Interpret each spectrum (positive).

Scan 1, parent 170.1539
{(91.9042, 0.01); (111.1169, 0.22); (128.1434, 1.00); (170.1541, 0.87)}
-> Ion C10H20NO+, likely [M+H]+ of C10H19NO; structure open. (p = 0.92). Eluted at 712 s.
Annotated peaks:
  111.1169 C8H15+ loss of C2H5NO
  128.1434 C8H18N+ loss of C2H2O
  170.1541 precursor

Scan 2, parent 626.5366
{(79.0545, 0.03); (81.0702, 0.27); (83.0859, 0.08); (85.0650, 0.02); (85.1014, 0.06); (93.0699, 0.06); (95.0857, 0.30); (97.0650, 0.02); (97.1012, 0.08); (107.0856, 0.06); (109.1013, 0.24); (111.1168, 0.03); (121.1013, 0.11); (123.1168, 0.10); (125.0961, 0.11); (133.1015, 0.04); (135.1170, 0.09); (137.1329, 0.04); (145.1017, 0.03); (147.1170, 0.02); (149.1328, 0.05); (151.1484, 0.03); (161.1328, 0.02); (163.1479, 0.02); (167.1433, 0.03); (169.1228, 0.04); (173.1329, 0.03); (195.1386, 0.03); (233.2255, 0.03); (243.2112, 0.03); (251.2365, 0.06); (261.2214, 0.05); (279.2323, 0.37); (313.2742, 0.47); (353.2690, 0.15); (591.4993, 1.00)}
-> Best ion formula, uncertain: C37H72NO6+. Eluted at 656 s.
Annotated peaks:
  81.0702 C6H9+
  83.0859 C6H11+
  85.1014 C6H13+
  93.0699 C7H9+
  95.0857 C7H11+
  97.1012 C7H13+
  107.0856 C8H11+
  109.1013 C8H13+
  121.1013 C9H13+
  123.1168 C9H15+
  125.0961 C8H13O+
  133.1015 C10H13+
  135.1170 C10H15+
  137.1329 C10H17+
  149.1328 C11H17+
  169.1228 C10H17O2+
  251.2365 C17H31O+
  261.2214 C18H29O+
  279.2323 C18H31O2+
  313.2742 C19H37O3+
  353.2690 C21H37O4+
  591.4993 C37H67O5+ loss of H2O + NH3

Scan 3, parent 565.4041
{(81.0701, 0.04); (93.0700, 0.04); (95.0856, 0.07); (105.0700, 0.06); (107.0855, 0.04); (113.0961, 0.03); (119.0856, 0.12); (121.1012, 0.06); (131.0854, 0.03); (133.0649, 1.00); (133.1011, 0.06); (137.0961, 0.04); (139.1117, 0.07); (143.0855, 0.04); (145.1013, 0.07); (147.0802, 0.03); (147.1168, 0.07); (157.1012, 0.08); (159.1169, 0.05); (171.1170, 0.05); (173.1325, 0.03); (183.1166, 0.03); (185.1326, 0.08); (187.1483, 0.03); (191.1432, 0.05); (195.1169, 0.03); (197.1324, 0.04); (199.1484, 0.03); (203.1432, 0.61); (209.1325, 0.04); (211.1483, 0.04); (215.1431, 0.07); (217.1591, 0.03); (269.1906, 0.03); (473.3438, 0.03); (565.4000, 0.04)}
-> Putatively Canthaxanthin (Euglenanone) (C40H52O2, [M+H]+): CC(C=CC=C(C)C=CC1=C(C)C(=O)CCC1(C)C)=CC=CC=C(C)C=CC=C(C)C=CC1=C(C)C(=O)CCC1(C)C. Eluted at 600 s.
Annotated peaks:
  81.0701 C6H9+
  93.0700 C7H9+
  95.0856 C7H11+
  105.0700 C8H9+
  107.0855 C8H11+
  113.0961 C7H13O+
  119.0856 C9H11+
  121.1012 C9H13+
  131.0854 C10H11+
  133.0649 C9H9O+
  133.1011 C10H13+
  137.0961 C9H13O+
  139.1117 C9H15O+
  143.0855 C11H11+
  145.1013 C11H13+
  147.0802 C10H11O+
  147.1168 C11H15+
  157.1012 C12H13+
  159.1169 C12H15+
  171.1170 C13H15+
  173.1325 C13H17+
  183.1166 C14H15+
  185.1326 C14H17+
  187.1483 C14H19+
  191.1432 C13H19O+
  195.1169 C15H15+
  197.1324 C15H17+
  199.1484 C15H19+
  203.1432 C14H19O+
  209.1325 C16H17+
  211.1483 C16H19+
  215.1431 C15H19O+
  565.4000 precursor

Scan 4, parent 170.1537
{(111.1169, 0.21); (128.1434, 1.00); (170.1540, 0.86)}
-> Ion C10H20NO+, likely [M+H]+ of C10H19NO; structure open. (p = 0.92). Eluted at 699 s.
Annotated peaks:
  111.1169 C8H15+ loss of C2H5NO
  128.1434 C8H18N+ loss of C2H2O
  170.1540 precursor

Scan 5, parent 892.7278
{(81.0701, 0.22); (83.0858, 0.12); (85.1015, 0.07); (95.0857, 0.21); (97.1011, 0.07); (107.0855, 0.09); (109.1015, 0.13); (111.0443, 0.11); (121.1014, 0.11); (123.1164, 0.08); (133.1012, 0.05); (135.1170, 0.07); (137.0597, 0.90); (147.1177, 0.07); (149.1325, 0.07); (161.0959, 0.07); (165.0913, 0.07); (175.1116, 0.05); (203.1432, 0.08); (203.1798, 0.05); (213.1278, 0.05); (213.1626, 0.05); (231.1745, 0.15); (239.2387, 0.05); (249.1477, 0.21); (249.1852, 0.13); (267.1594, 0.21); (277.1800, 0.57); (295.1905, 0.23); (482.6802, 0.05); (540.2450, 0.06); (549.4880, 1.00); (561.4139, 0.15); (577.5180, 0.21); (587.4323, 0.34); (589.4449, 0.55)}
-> Ion C53H98NO9+, likely [M+NH4]+ of C53H94O9; structure open. (p = 0.93). Eluted at 670 s.
Annotated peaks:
  81.0701 C6H9+
  83.0858 C6H11+
  85.1015 C6H13+
  95.0857 C7H11+
  97.1011 C7H13+
  107.0855 C8H11+
  109.1015 C8H13+
  111.0443 C6H7O2+
  121.1014 C9H13+
  123.1164 C9H15+
  133.1012 C10H13+
  135.1170 C10H15+
  137.0597 C8H9O2+
  147.1177 C11H15+
  149.1325 C11H17+
  161.0959 C11H13O+
  165.0913 C10H13O2+
  175.1116 C12H15O+
  203.1432 C14H19O+
  203.1798 C15H23+
  213.1278 C15H17O+
  231.1745 C16H23O+
  249.1852 C16H25O2+
  267.1594 C15H23O4+
  277.1800 C17H25O3+
  295.1905 C17H27O4+
  549.4880 C35H65O4+
  561.4139 C34H57O6+
  577.5180 C37H69O4+
  589.4449 C36H61O6+

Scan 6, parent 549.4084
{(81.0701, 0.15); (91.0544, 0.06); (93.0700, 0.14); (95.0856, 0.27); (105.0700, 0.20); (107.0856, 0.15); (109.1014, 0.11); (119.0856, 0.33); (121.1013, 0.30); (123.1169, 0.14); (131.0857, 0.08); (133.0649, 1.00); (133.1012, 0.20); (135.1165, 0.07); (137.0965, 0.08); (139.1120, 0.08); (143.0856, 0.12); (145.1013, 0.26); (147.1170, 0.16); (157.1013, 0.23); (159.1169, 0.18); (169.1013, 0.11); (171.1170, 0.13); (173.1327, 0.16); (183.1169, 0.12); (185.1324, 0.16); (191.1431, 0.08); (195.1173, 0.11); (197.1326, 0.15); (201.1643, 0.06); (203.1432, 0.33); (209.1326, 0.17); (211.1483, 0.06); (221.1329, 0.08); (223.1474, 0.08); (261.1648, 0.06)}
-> Best ion formula, uncertain: C40H53O+. (p = 0.76). Eluted at 615 s.
Annotated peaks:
  81.0701 C6H9+
  91.0544 C7H7+
  93.0700 C7H9+
  95.0856 C7H11+
  105.0700 C8H9+
  107.0856 C8H11+
  109.1014 C8H13+
  119.0856 C9H11+
  121.1013 C9H13+
  123.1169 C9H15+
  131.0857 C10H11+
  133.0649 C9H9O+
  133.1012 C10H13+
  135.1165 C10H15+
  137.0965 C9H13O+
  139.1120 C9H15O+
  143.0856 C11H11+
  145.1013 C11H13+
  147.1170 C11H15+
  157.1013 C12H13+
  159.1169 C12H15+
  169.1013 C13H13+
  171.1170 C13H15+
  173.1327 C13H17+
  183.1169 C14H15+
  185.1324 C14H17+
  191.1431 C13H19O+
  195.1173 C15H15+
  197.1326 C15H17+
  201.1643 C15H21+
  203.1432 C14H19O+
  209.1326 C16H17+
  211.1483 C16H19+
  221.1329 C17H17+
  223.1474 C17H19+
  261.1648 C20H21+

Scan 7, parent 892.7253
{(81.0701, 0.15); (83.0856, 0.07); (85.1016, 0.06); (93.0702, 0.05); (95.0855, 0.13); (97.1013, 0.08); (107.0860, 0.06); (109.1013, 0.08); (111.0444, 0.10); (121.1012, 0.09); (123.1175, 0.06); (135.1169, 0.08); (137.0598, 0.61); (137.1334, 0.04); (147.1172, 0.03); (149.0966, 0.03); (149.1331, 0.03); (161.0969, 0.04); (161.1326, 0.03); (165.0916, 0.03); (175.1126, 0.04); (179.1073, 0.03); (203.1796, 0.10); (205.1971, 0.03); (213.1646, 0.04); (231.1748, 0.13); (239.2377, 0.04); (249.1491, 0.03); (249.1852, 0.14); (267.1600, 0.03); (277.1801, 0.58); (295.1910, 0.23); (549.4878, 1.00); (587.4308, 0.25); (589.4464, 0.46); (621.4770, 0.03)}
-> Ion C53H98NO9+, likely [M+NH4]+ of C53H94O9; structure open. (p = 0.94). Eluted at 665 s.
Annotated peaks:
  81.0701 C6H9+
  83.0856 C6H11+
  85.1016 C6H13+
  93.0702 C7H9+
  95.0855 C7H11+
  97.1013 C7H13+
  107.0860 C8H11+
  109.1013 C8H13+
  111.0444 C6H7O2+
  121.1012 C9H13+
  123.1175 C9H15+
  135.1169 C10H15+
  137.0598 C8H9O2+
  161.0969 C11H13O+
  175.1126 C12H15O+
  203.1796 C15H23+
  213.1646 C16H21+
  231.1748 C16H23O+
  239.2377 C16H31O+
  249.1852 C16H25O2+
  277.1801 C17H25O3+
  295.1910 C17H27O4+
  549.4878 C35H65O4+
  589.4464 C36H61O6+

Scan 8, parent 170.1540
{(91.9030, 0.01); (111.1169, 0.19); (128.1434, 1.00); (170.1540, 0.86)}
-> Ion C10H20NO+, likely [M+H]+ of C10H19NO; structure open. (p = 0.92). Eluted at 680 s.
Annotated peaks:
  111.1169 C8H15+ loss of C2H5NO
  128.1434 C8H18N+ loss of C2H2O
  170.1540 precursor

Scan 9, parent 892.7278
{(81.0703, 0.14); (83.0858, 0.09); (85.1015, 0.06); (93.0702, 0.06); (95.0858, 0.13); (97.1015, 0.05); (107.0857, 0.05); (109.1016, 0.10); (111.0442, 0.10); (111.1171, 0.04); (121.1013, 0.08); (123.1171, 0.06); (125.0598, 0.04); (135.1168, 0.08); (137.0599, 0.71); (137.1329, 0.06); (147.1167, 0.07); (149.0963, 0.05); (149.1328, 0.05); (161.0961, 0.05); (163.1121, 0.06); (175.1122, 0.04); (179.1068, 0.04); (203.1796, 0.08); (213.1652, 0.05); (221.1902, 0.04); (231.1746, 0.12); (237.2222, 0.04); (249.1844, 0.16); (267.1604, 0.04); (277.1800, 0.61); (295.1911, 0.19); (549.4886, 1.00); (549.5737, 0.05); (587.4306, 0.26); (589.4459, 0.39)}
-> Ion C53H98NO9+, likely [M+NH4]+ of C53H94O9; structure open. (p = 0.93). Eluted at 657 s.
Annotated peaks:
  81.0703 C6H9+
  83.0858 C6H11+
  85.1015 C6H13+
  93.0702 C7H9+
  95.0858 C7H11+
  97.1015 C7H13+
  107.0857 C8H11+
  109.1016 C8H13+
  111.0442 C6H7O2+
  121.1013 C9H13+
  123.1171 C9H15+
  125.0598 C7H9O2+
  135.1168 C10H15+
  137.0599 C8H9O2+
  137.1329 C10H17+
  147.1167 C11H15+
  149.0963 C10H13O+
  149.1328 C11H17+
  161.0961 C11H13O+
  163.1121 C11H15O+
  203.1796 C15H23+
  231.1746 C16H23O+
  249.1844 C16H25O2+
  267.1604 C15H23O4+
  277.1800 C17H25O3+
  295.1911 C17H27O4+
  549.4886 C35H65O4+
  589.4459 C36H61O6+

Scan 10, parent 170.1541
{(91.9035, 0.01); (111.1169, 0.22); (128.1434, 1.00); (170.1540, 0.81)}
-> Ion C10H20NO+, likely [M+H]+ of C10H19NO; structure open. (p = 0.92). Eluted at 693 s.
Annotated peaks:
  111.1169 C8H15+ loss of C2H5NO
  128.1434 C8H18N+ loss of C2H2O
  170.1540 precursor

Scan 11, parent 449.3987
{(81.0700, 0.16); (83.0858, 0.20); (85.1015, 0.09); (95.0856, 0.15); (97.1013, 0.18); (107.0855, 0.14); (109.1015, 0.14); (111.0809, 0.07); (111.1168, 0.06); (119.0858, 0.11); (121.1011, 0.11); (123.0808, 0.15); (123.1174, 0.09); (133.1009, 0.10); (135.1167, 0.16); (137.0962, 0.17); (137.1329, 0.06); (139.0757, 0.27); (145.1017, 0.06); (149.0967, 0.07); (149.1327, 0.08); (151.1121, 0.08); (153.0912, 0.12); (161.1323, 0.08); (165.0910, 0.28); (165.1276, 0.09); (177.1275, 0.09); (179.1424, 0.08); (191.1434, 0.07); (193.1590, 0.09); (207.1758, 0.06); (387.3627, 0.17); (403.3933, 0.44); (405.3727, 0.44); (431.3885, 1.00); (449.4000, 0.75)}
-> Ion formula C29H53O3+; adduct and structure open. (p = 0.91). Eluted at 611 s.
Annotated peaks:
  81.0700 C6H9+
  83.0858 C6H11+
  85.1015 C6H13+
  95.0856 C7H11+
  97.1013 C7H13+
  107.0855 C8H11+
  109.1015 C8H13+
  111.0809 C7H11O+
  111.1168 C8H15+
  119.0858 C9H11+
  121.1011 C9H13+
  123.0808 C8H11O+
  123.1174 C9H15+
  133.1009 C10H13+
  135.1167 C10H15+
  137.0962 C9H13O+
  137.1329 C10H17+
  139.0757 C8H11O2+
  145.1017 C11H13+
  149.0967 C10H13O+
  149.1327 C11H17+
  151.1121 C10H15O+
  153.0912 C9H13O2+
  161.1323 C12H17+
  165.0910 C10H13O2+
  165.1276 C11H17O+
  177.1275 C12H17O+
  179.1424 C12H19O+
  191.1434 C13H19O+
  193.1590 C13H21O+
  387.3627 C27H47O+ loss of C2H6O2
  403.3933 C28H51O+ loss of CH2O2
  405.3727 C27H49O2+ loss of C2H4O
  431.3885 C29H51O2+ loss of H2O
  449.4000 precursor

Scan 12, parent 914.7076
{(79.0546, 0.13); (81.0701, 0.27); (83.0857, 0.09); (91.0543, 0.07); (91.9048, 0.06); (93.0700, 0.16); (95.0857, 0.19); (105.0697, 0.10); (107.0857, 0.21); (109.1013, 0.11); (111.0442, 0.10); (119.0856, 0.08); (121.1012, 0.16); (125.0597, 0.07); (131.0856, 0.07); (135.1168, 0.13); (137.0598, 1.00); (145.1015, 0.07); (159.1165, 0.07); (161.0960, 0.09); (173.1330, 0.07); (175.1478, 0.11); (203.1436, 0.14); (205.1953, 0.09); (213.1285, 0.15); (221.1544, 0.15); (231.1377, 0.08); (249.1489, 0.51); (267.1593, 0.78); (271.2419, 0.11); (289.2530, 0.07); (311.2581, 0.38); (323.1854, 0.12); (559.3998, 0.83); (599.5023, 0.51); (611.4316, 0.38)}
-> Ion formula C53H97NNaO9+; adduct and structure open. This ion alone may not settle the call. (p = 0.92). Eluted at 661 s.
Annotated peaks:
  79.0546 C6H7+
  81.0701 C6H9+
  83.0857 C6H11+
  91.0543 C7H7+
  93.0700 C7H9+
  95.0857 C7H11+
  105.0697 C8H9+
  107.0857 C8H11+
  109.1013 C8H13+
  111.0442 C6H7O2+
  119.0856 C9H11+
  121.1012 C9H13+
  125.0597 C7H9O2+
  131.0856 C10H11+
  135.1168 C10H15+
  137.0598 C8H9O2+
  145.1015 C11H13+
  159.1165 C12H15+
  161.0960 C11H13O+
  173.1330 C13H17+
  175.1478 C13H19+
  203.1436 C14H19O+
  205.1953 C15H25+
  213.1285 C15H17O+
  221.1544 C14H21O2+
  231.1377 C15H19O2+
  249.1489 C15H21O3+
  267.1593 C15H23O4+
  271.2419 C20H31+
  289.2530 C20H33O+
  311.2581 C19H35O3+
  323.1854 C18H27O5+
  559.3998 C34H55O6+

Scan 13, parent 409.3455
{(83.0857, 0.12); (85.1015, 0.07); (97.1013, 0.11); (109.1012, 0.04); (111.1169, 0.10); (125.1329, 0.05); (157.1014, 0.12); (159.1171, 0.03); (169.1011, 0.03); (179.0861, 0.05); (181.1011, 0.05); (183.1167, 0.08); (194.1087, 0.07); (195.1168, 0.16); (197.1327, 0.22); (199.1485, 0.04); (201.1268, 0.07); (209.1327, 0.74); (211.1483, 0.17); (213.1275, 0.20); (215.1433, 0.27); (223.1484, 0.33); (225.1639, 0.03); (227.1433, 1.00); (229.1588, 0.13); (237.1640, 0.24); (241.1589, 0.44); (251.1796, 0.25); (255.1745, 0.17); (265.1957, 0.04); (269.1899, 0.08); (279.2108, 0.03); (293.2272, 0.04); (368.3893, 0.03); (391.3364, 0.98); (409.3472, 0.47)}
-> Ion formula C29H45O+; adduct and structure open. Likely class: Steroids and steroid derivatives. (p = 1.00). Eluted at 600 s.
Annotated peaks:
  83.0857 C6H11+
  85.1015 C6H13+
  97.1013 C7H13+
  111.1169 C8H15+
  125.1329 C9H17+
  157.1014 C12H13+
  179.0861 C14H11+
  181.1011 C14H13+
  183.1167 C14H15+
  195.1168 C15H15+
  197.1327 C15H17+
  201.1268 C14H17O+
  209.1327 C16H17+
  211.1483 C16H19+
  213.1275 C15H17O+
  215.1433 C15H19O+
  223.1484 C17H19+
  227.1433 C16H19O+
  229.1588 C16H21O+
  237.1640 C18H21+
  241.1589 C17H21O+
  251.1796 C19H23+
  255.1745 C18H23O+
  269.1899 C19H25O+
  293.2272 C22H29+
  391.3364 C29H43+ loss of H2O
  409.3472 precursor

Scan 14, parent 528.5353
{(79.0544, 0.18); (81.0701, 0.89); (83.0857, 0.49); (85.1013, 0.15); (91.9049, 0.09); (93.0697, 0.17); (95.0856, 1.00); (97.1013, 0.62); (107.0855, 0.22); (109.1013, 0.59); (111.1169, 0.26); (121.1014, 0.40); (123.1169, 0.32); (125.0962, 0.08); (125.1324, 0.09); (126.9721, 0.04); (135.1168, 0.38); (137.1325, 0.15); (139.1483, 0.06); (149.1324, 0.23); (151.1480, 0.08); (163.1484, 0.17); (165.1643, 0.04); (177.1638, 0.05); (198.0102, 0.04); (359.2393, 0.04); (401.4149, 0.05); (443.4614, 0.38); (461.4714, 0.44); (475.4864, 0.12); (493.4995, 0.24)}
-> Ion C33H70NO3+, likely [M+NH4]+ of C33H66O3; structure open. (p = 0.99). Eluted at 731 s.
Annotated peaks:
  79.0544 C6H7+
  81.0701 C6H9+
  83.0857 C6H11+
  85.1013 C6H13+
  93.0697 C7H9+
  95.0856 C7H11+
  97.1013 C7H13+
  107.0855 C8H11+
  109.1013 C8H13+
  111.1169 C8H15+
  121.1014 C9H13+
  123.1169 C9H15+
  125.0962 C8H13O+
  125.1324 C9H17+
  135.1168 C10H15+
  137.1325 C10H17+
  139.1483 C10H19+
  149.1324 C11H17+
  151.1480 C11H19+
  163.1484 C12H19+
  177.1638 C13H21+
  443.4614 C32H59+ loss of CH11NO3
  461.4714 C32H61O+ loss of CH9NO2
  475.4864 C33H63O+ loss of 2 H2O + NH3
  493.4995 C33H65O2+ loss of H2O + NH3

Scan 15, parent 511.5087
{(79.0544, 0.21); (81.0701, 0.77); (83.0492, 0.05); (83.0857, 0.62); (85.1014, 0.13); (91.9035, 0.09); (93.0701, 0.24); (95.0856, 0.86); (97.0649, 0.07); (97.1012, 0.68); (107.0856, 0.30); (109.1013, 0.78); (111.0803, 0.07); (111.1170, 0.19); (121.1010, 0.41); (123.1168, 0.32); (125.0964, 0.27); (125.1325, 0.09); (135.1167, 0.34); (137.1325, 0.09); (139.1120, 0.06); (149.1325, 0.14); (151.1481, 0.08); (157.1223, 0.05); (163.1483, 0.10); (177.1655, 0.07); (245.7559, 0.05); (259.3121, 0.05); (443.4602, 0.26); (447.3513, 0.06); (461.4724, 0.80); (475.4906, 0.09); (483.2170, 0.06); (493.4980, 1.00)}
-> Ion C33H67O3+, likely [M+H]+ of C33H66O3; structure open. (p = 0.99). Eluted at 711 s.
Annotated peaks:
  79.0544 C6H7+
  81.0701 C6H9+
  83.0492 C5H7O+
  83.0857 C6H11+
  85.1014 C6H13+
  93.0701 C7H9+
  95.0856 C7H11+
  97.0649 C6H9O+
  97.1012 C7H13+
  107.0856 C8H11+
  109.1013 C8H13+
  111.0803 C7H11O+
  111.1170 C8H15+
  121.1010 C9H13+
  123.1168 C9H15+
  125.0964 C8H13O+
  125.1325 C9H17+
  135.1167 C10H15+
  137.1325 C10H17+
  139.1120 C9H15O+
  149.1325 C11H17+
  151.1481 C11H19+
  157.1223 C9H17O2+
  163.1483 C12H19+
  443.4602 C32H59+ loss of CH8O3
  461.4724 C32H61O+ loss of CH6O2
  493.4980 C33H65O2+ loss of H2O

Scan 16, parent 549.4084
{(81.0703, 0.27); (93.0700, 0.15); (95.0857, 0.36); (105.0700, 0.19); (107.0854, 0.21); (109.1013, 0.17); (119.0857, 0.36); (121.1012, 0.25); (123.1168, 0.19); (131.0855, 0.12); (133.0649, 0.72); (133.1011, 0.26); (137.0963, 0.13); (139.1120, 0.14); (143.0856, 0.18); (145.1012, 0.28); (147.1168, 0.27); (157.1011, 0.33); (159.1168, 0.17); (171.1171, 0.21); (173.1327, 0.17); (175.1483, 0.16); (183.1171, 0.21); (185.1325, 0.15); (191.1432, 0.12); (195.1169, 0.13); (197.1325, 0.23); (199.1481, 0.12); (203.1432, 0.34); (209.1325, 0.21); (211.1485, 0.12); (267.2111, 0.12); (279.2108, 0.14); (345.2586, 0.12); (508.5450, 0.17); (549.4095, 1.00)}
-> Ion C40H53O+, likely [M+H]+ of C40H52O; structure open. Likely class: Prenol lipids. (p = 0.74). Eluted at 603 s.
Annotated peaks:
  81.0703 C6H9+
  93.0700 C7H9+
  95.0857 C7H11+
  105.0700 C8H9+
  107.0854 C8H11+
  109.1013 C8H13+
  119.0857 C9H11+
  121.1012 C9H13+
  123.1168 C9H15+
  131.0855 C10H11+
  133.0649 C9H9O+
  133.1011 C10H13+
  137.0963 C9H13O+
  139.1120 C9H15O+
  143.0856 C11H11+
  145.1012 C11H13+
  147.1168 C11H15+
  157.1011 C12H13+
  159.1168 C12H15+
  171.1171 C13H15+
  173.1327 C13H17+
  175.1483 C13H19+
  183.1171 C14H15+
  185.1325 C14H17+
  191.1432 C13H19O+
  195.1169 C15H15+
  197.1325 C15H17+
  199.1481 C15H19+
  203.1432 C14H19O+
  209.1325 C16H17+
  211.1485 C16H19+
  267.2111 C20H27+
  279.2108 C21H27+
  345.2586 C26H33+
  549.4095 precursor

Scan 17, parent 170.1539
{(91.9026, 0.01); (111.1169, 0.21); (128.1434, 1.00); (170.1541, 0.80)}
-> Ion C10H20NO+, likely [M+H]+ of C10H19NO; structure open. (p = 0.92). Eluted at 675 s.
Annotated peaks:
  111.1169 C8H15+ loss of C2H5NO
  128.1434 C8H18N+ loss of C2H2O
  170.1541 precursor

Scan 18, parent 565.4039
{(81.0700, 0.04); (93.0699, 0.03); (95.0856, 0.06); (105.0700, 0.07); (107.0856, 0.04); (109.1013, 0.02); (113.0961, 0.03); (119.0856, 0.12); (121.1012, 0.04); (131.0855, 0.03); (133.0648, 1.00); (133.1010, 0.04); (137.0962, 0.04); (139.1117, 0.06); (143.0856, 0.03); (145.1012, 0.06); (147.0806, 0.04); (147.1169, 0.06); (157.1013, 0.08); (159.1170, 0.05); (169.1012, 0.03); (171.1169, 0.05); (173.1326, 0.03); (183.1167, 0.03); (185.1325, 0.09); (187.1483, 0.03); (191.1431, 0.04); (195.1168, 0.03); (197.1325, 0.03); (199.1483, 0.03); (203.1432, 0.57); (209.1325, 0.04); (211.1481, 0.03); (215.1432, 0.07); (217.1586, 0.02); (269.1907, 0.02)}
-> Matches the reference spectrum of Canthaxanthin (Euglenanone). Formula C40H52O2, ion [M+H]+, structure C1(=O)CCC(C)(C)C(C=CC(C)=CC=CC(C)=CC=CC=C(C)C=CC=C(C)C=CC2=C(C)C(=O)CCC2(C)C)=C1C. Eluted at 606 s.
Annotated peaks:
  81.0700 C6H9+
  93.0699 C7H9+
  95.0856 C7H11+
  105.0700 C8H9+
  107.0856 C8H11+
  109.1013 C8H13+
  113.0961 C7H13O+
  119.0856 C9H11+
  121.1012 C9H13+
  131.0855 C10H11+
  133.0648 C9H9O+
  133.1010 C10H13+
  137.0962 C9H13O+
  139.1117 C9H15O+
  143.0856 C11H11+
  145.1012 C11H13+
  147.0806 C10H11O+
  147.1169 C11H15+
  157.1013 C12H13+
  159.1170 C12H15+
  169.1012 C13H13+
  171.1169 C13H15+
  173.1326 C13H17+
  183.1167 C14H15+
  185.1325 C14H17+
  187.1483 C14H19+
  191.1431 C13H19O+
  195.1168 C15H15+
  197.1325 C15H17+
  199.1483 C15H19+
  203.1432 C14H19O+
  209.1325 C16H17+
  211.1481 C16H19+
  215.1432 C15H19O+

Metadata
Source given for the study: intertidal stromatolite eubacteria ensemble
Instrument: Q Exactive
Preparation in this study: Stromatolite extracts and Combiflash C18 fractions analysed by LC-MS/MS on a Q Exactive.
Setting: intertidal pool
Title: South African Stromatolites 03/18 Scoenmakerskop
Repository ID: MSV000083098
